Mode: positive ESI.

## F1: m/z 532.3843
major [> 33 %]: [532.3855 [C28H54NO8+ (precursor)]]
moderate [8–33 %]: [515.3543 [C28H51O8+ (NH3 lost)] / 403.2385 / 435.3714]
minor [≤ 8 %]: [277.2144 [C18H29O2+] / 133.0842 / 165.0905 [C10H13O2+] / 233.1917 [C16H25O+] / 321.2402 / 89.0624 / 177.1115 / 121.0683 / 452.3936 / 147.0803 [C10H11O+]]
What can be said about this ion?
Ion formula C28H54NO8+; adduct and structure open. Confidence 0.93. RT 72 s.

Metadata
Species: Homo sapiens
Run details: material: lipid standards; run type: standard; method: positive mode
Project: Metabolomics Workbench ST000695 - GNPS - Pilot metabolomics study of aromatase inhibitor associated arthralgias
